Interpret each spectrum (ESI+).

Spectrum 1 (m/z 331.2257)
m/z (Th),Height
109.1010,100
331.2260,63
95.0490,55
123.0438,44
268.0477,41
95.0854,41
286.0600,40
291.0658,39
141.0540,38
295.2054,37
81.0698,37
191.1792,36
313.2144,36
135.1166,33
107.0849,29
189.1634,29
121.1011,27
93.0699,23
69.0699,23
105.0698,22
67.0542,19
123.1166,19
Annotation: The ion is C21H31O3+. Estimated probability 1.00. Retention 0.7 min.
Peak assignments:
331.2260 precursor
313.2144 C21H29O2+ loss of H2O
295.2054 C21H27O+ loss of 2 H2O
191.1792 C14H23+
189.1634 C14H21+
141.0540 C7H9O3+
135.1166 C10H15+
123.1166 C9H15+
123.0438 C7H7O2+
121.1011 C9H13+
109.1010 C8H13+
107.0849 C8H11+
105.0698 C8H9+
95.0854 C7H11+
95.0490 C6H7O+
93.0699 C7H9+
81.0698 C6H9+
69.0699 C5H9+
67.0542 C5H7+

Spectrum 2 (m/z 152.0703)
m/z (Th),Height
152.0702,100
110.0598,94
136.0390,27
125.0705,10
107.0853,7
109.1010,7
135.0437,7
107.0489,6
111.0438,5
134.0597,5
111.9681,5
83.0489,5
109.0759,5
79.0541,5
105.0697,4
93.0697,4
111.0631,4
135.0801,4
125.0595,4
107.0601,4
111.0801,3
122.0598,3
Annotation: The ion is C8H10NO2+. Estimated probability 1.00. Retention 0.7 min.
Peak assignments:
152.0702 precursor
136.0390 C7H6NO2+ loss of CH4
135.0437 C8H7O2+ loss of NH3
134.0597 C8H8NO+ loss of H2O
111.0438 C6H7O2+ loss of C2H3N
110.0598 C6H8NO+ loss of C2H2O
107.0489 C7H7O+ loss of CH3NO
93.0697 C7H9+ loss of CHNO2
83.0489 C5H7O+ loss of C3H3NO
79.0541 C6H7+ loss of C2H3NO2

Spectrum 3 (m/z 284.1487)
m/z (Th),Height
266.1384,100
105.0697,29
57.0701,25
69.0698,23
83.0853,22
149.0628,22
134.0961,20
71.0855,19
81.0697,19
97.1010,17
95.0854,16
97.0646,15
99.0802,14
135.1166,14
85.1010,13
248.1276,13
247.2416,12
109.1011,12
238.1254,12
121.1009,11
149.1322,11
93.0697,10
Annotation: Likely formula C14H21NO5 ([M+H]+, ion C14H22NO5+). Estimated probability 0.85. Retention 0.8 min.
Peak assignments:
266.1384 C14H20NO4+ loss of H2O
248.1276 C14H18NO3+ loss of 2 H2O
149.1322 C11H17+
135.1166 C10H15+
134.0961 C9H12N+
121.1009 C9H13+
109.1011 C8H13+
105.0697 C8H9+
99.0802 C6H11O+
97.1010 C7H13+
97.0646 C6H9O+
95.0854 C7H11+
93.0697 C7H9+
85.1010 C6H13+
83.0853 C6H11+
81.0697 C6H9+
71.0855 C5H11+
69.0698 C5H9+
57.0701 C4H9+

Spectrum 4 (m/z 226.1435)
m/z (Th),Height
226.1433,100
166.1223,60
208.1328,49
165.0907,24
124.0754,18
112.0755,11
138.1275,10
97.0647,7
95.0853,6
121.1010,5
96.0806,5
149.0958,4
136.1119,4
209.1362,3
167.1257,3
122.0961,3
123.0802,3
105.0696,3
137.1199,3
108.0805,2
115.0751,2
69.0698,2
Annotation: The ion is C12H20NO3+. Estimated probability 0.99. Retention 0.8 min.
Peak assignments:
226.1433 precursor
208.1328 C12H18NO2+ loss of H2O
166.1223 C10H16NO+ loss of C2H4O2
165.0907 C10H13O2+ loss of C2H7NO
149.0958 C10H13O+ loss of C2H7NO2
138.1275 C9H16N+ loss of C3H4O3
136.1119 C9H14N+ loss of C3H6O3
124.0754 C7H10NO+
123.0802 C8H11O+
122.0961 C8H12N+
121.1010 C9H13+
112.0755 C6H10NO+
105.0696 C8H9+
97.0647 C6H9O+
96.0806 C6H10N+
95.0853 C7H11+

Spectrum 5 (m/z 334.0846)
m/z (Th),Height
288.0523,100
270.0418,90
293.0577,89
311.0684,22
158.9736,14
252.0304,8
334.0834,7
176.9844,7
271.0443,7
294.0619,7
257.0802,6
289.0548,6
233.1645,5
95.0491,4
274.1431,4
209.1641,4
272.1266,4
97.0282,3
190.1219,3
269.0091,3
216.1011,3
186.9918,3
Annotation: Not annotated. Retention 0.8 min.

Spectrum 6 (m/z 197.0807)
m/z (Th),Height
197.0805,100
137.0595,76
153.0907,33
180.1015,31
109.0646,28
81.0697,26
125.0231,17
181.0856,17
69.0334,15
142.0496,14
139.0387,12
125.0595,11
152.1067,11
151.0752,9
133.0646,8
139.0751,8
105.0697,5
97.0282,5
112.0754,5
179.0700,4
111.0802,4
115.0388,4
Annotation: Likely formula C10H12O4 ([M+H]+, ion C10H13O4+). Estimated probability 0.92. Retention 0.8 min.
Peak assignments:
197.0805 precursor
179.0700 C10H11O3+ loss of H2O
153.0907 C9H13O2+ loss of CO2
151.0752 C9H11O2+ loss of CH2O2
139.0751 C8H11O2+ loss of C2H2O2
139.0387 C7H7O3+ loss of C3H6O
137.0595 C8H9O2+ loss of C2H4O2
133.0646 C9H9O+ loss of CH2O2 + H2O
125.0595 C7H9O2+ loss of C3H4O2
125.0231 C6H5O3+ loss of C4H8O
115.0388 C5H7O3+ loss of C5H6O
111.0802 C7H11O+ loss of C3H2O3
109.0646 C7H9O+ loss of C3H4O3
105.0697 C8H9+ loss of C2H4O4
97.0282 C5H5O2+
81.0697 C6H9+
69.0334 C4H5O+

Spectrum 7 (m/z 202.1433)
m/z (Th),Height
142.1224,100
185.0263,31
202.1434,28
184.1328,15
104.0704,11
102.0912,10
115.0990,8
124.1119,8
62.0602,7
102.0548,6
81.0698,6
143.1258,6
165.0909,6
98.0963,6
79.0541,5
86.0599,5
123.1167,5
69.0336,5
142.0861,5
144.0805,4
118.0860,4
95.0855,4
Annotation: Likely formula C10H19NO3 ([M+H]+, ion C10H20NO3+). Estimated probability 0.92. Retention 0.8 min.
Peak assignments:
202.1434 precursor
184.1328 C10H18NO2+ loss of H2O
142.1224 C8H16NO+ loss of C2H4O2
142.0861 C7H12NO2+ loss of C3H8O
124.1119 C8H14N+ loss of C2H6O3
123.1167 C9H15+ loss of CH5NO3
118.0860 C5H12NO2+ loss of C5H8O
104.0704 C4H10NO2+ loss of C6H10O
102.0912 C5H12NO+
102.0548 C4H8NO2+
98.0963 C6H12N+
86.0599 C4H8NO+
81.0698 C6H9+
79.0541 C6H7+
69.0336 C4H5O+
62.0602 C2H8NO+

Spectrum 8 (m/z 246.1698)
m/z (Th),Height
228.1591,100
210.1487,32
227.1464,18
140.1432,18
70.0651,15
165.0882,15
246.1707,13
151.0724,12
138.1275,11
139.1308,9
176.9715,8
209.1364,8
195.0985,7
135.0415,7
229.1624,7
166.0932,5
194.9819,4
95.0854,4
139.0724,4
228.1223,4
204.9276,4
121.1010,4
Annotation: The ion is C12H24NO4+. Estimated probability 0.96. Retention 0.9 min.
Peak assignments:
246.1707 precursor
228.1591 C12H22NO3+ loss of H2O
210.1487 C12H20NO2+ loss of 2 H2O
140.1432 C9H18N+
138.1275 C9H16N+
95.0854 C7H11+
70.0651 C4H8N+

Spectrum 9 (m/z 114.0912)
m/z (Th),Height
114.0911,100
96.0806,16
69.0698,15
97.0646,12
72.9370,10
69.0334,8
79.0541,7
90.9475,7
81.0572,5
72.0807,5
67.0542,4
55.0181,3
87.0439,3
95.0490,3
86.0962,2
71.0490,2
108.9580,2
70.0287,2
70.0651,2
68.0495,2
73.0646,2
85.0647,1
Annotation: The ion is C6H12NO+. Estimated probability 1.00. Retention 0.9 min.
Peak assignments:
114.0911 precursor
97.0646 C6H9O+ loss of NH3
96.0806 C6H10N+ loss of H2O
86.0962 C5H12N+ loss of CO
85.0647 C5H9O+ loss of CH3N
79.0541 C6H7+ loss of H2O + NH3
73.0646 C4H9O+ loss of C2H3N
72.0807 C4H10N+ loss of C2H2O
71.0490 C4H7O+ loss of C2H5N
70.0651 C4H8N+ loss of C2H4O
70.0287 C3H4NO+ loss of C3H8
69.0698 C5H9+ loss of CH3NO
69.0334 C4H5O+ loss of C2H7N
68.0495 C4H6N+ loss of C2H6O
67.0542 C5H7+ loss of CH5NO
55.0181 C3H3O+ loss of C3H9N

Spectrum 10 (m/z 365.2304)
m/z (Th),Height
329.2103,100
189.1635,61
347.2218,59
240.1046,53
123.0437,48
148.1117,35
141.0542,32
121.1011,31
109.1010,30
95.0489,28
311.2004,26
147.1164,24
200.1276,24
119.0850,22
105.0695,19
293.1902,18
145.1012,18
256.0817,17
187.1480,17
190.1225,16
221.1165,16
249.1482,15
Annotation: Likely formula C21H32O5 ([M+H]+, ion C21H33O5+). Estimated probability 0.91. Retention 0.9 min.
Peak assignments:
347.2218 C21H31O4+ loss of H2O
329.2103 C21H29O3+ loss of 2 H2O
311.2004 C21H27O2+ loss of 3 H2O
293.1902 C21H25O+ loss of H8O4
249.1482 C15H21O3+
221.1165 C13H17O3+
189.1635 C14H21+
187.1480 C14H19+
147.1164 C11H15+
145.1012 C11H13+
141.0542 C7H9O3+
123.0437 C7H7O2+
121.1011 C9H13+
119.0850 C9H11+
109.1010 C8H13+
105.0695 C8H9+
95.0489 C6H7O+

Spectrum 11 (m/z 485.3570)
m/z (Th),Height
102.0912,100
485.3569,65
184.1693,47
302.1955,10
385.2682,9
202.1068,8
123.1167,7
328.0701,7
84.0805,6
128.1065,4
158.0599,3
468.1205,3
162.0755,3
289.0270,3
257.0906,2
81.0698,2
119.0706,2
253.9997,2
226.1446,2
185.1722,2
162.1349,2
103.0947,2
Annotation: Likely formula C26H48N2O6 ([M+H]+, ion C26H49N2O6+). Estimated probability 0.96. Retention 0.9 min.
Structure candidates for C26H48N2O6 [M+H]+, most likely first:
CC1(C)CC(OC(=O)CCC(=O)OC2CC(C)(C)N(CCO)C(C)(C)C2)CC(C)(C)N1CCO: 49%
CCON1C(C)(C)CC(OC(=O)CCC(=O)OC2CC(C)(C)N(OCC)C(C)(C)C2)CC1(C)C: 5%
not listed: 46%
Peak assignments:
485.3569 precursor
385.2682 C20H37N2O5+
302.1955 C15H28NO5+
202.1068 C9H16NO4+
184.1693 C11H22NO+
123.1167 C9H15+
102.0912 C5H12NO+
84.0805 C5H10N+

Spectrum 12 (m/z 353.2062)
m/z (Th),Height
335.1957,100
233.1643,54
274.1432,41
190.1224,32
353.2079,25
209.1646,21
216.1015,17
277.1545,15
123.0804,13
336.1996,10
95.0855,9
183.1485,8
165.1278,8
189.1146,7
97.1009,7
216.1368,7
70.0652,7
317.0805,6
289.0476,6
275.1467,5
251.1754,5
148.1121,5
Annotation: Likely formula C18H28N2O5 ([M+H]+, ion C18H29N2O5+). Estimated probability 0.84. Retention 0.9 min.
Peak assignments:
353.2079 precursor
335.1957 C18H27N2O4+ loss of H2O
277.1545 C15H21N2O3+ loss of C3H8O2
274.1432 C16H20NO3+ loss of C2H9NO2
251.1754 C14H23N2O2+
233.1643 C14H21N2O+
209.1646 C12H21N2O+
190.1224 C12H16NO+
183.1485 C10H19N2O+
165.1278 C11H17O+
148.1121 C10H14N+
123.0804 C8H11O+
97.1009 C7H13+
95.0855 C7H11+
70.0652 C4H8N+

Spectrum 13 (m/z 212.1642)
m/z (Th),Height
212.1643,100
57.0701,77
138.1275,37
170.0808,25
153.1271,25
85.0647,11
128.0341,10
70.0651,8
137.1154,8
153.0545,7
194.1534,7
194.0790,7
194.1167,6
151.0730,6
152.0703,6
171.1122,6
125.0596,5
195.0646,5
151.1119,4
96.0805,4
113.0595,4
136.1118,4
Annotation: The ion is C12H22NO2+. Estimated probability 0.96. Retention 1.0 min.
Peak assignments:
212.1643 precursor
194.1534 C12H20NO+ loss of H2O
153.1271 C10H17O+ loss of C2H5NO
151.1119 C10H15O+ loss of C2H7NO
138.1275 C9H16N+ loss of C3H6O2
136.1118 C9H14N+ loss of C3H8O2
125.0596 C7H9O2+ loss of C5H13N
113.0595 C6H9O2+ loss of C6H13N
96.0805 C6H10N+
85.0647 C5H9O+
70.0651 C4H8N+
57.0701 C4H9+

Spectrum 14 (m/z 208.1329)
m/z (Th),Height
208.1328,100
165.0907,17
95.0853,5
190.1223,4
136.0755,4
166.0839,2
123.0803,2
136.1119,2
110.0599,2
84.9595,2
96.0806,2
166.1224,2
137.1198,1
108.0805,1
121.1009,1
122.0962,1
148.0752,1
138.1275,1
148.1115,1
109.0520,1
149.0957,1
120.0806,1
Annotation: The ion is C12H18NO2+. Estimated probability 0.98. Retention 1.0 min.
Peak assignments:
208.1328 precursor
190.1223 C12H16NO+ loss of H2O
166.1224 C10H16NO+ loss of C2H2O
165.0907 C10H13O2+ loss of C2H5N
149.0957 C10H13O+ loss of C2H5NO
148.1115 C10H14N+ loss of C2H4O2
148.0752 C9H10NO+ loss of C3H8O
138.1275 C9H16N+ loss of C3H2O2
136.1119 C9H14N+ loss of C3H4O2
136.0755 C8H10NO+ loss of C4H8O
123.0803 C8H11O+ loss of C4H7NO
122.0962 C8H12N+ loss of C4H6O2
121.1009 C9H13+ loss of C3H5NO2
120.0806 C8H10N+ loss of C4H8O2
110.0599 C6H8NO+ loss of C6H10O
108.0805 C7H10N+
96.0806 C6H10N+
95.0853 C7H11+

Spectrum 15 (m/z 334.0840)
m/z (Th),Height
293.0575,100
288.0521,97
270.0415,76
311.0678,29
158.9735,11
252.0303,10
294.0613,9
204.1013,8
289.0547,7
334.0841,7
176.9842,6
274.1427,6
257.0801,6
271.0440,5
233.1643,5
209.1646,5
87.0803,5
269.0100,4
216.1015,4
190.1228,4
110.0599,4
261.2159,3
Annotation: No confident match or formula. Retention 1.0 min.

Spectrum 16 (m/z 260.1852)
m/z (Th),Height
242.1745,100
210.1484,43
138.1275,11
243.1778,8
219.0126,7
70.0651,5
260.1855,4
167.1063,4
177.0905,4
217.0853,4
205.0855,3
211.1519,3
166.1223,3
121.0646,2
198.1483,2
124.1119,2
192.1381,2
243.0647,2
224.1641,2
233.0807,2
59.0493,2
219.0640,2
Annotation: The ion is C13H26NO4+. Estimated probability 0.99. Retention 1.0 min.
Peak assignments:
260.1855 precursor
242.1745 C13H24NO3+ loss of H2O
210.1484 C12H20NO2+ loss of CH6O2
138.1275 C9H16N+
70.0651 C4H8N+

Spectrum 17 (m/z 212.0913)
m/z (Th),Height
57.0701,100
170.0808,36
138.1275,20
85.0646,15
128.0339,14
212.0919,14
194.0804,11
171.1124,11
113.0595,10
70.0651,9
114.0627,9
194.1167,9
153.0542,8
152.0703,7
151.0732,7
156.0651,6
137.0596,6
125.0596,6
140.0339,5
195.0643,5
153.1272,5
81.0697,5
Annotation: The ion is C10H14NO4+. Estimated probability 1.00. Retention 1.0 min.
Peak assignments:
212.0919 precursor
195.0643 C10H11O4+ loss of NH3
194.0804 C10H12NO3+ loss of H2O
170.0808 C8H12NO3+ loss of C2H2O
156.0651 C7H10NO3+ loss of C3H4O
153.0542 C8H9O3+ loss of C2H5NO
152.0703 C8H10NO2+ loss of C2H4O2
140.0339 C6H6NO3+ loss of C4H8O
137.0596 C8H9O2+ loss of C2H5NO2
128.0339 C5H6NO3+ loss of C5H8O
125.0596 C7H9O2+ loss of C3H5NO2
113.0595 C6H9O2+ loss of C4H5NO2
85.0646 C5H9O+
81.0697 C6H9+
70.0651 C4H8N+
57.0701 C4H9+

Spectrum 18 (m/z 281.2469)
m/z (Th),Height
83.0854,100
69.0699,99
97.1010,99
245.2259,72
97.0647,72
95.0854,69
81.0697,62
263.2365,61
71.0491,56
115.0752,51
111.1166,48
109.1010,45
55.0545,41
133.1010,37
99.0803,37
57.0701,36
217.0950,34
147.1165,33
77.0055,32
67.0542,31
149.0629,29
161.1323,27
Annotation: The ion is C18H33O2+. Class: Fatty Acyls. Estimated probability 1.00. Retention 1.1 min.
Peak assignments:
263.2365 C18H31O+ loss of H2O
245.2259 C18H29+ loss of 2 H2O
147.1165 C11H15+
133.1010 C10H13+
115.0752 C6H11O2+
111.1166 C8H15+
109.1010 C8H13+
99.0803 C6H11O+
97.1010 C7H13+
97.0647 C6H9O+
95.0854 C7H11+
83.0854 C6H11+
81.0697 C6H9+
71.0491 C4H7O+
69.0699 C5H9+
67.0542 C5H7+
57.0701 C4H9+
55.0545 C4H7+

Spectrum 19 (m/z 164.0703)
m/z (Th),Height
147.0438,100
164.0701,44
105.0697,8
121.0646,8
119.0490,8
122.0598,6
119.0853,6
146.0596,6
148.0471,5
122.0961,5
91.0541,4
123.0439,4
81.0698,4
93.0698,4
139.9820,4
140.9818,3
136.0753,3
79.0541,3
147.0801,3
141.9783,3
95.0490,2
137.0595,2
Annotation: The ion is C9H10NO2+. Estimated probability 0.99. Retention 1.1 min.
Peak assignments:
164.0701 precursor
147.0438 C9H7O2+ loss of NH3
146.0596 C9H8NO+ loss of H2O
122.0598 C7H8NO+ loss of C2H2O
121.0646 C8H9O+ loss of HNCO
119.0490 C8H7O+ loss of CH3NO
105.0697 C8H9+ loss of CHNO2
91.0541 C7H7+ loss of C2H3NO2

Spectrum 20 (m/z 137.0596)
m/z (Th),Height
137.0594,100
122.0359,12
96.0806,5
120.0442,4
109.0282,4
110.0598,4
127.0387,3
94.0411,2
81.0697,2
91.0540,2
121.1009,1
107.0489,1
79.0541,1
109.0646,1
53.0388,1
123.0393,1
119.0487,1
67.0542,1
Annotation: The ion is C8H9O2+. Estimated probability 1.00. Retention 1.2 min.
Peak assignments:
137.0594 precursor
122.0359 C7H6O2+•
119.0487 C8H7O+ loss of H2O
109.0646 C7H9O+ loss of CO
109.0282 C6H5O2+ loss of C2H4
107.0489 C7H7O+ loss of CH2O
94.0411 C6H6O+•
91.0540 C7H7+ loss of CH2O2
81.0697 C6H9+ loss of C2O2
79.0541 C6H7+ loss of C2H2O2
67.0542 C5H7+ loss of C3H2O2
53.0388 C4H5+ loss of C4H4O2

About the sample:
Sample origin: Alternaria
Instrument: Q Exactive
Preparation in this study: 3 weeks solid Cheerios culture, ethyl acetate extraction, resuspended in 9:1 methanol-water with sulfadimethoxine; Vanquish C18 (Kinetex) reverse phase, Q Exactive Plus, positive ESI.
Material: fungal culture extract
Method: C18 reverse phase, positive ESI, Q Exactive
Extract: ethyl acetate
Time: 3 weeks
Dataset: Chemical and Genetic Fungal Diversity
MassIVE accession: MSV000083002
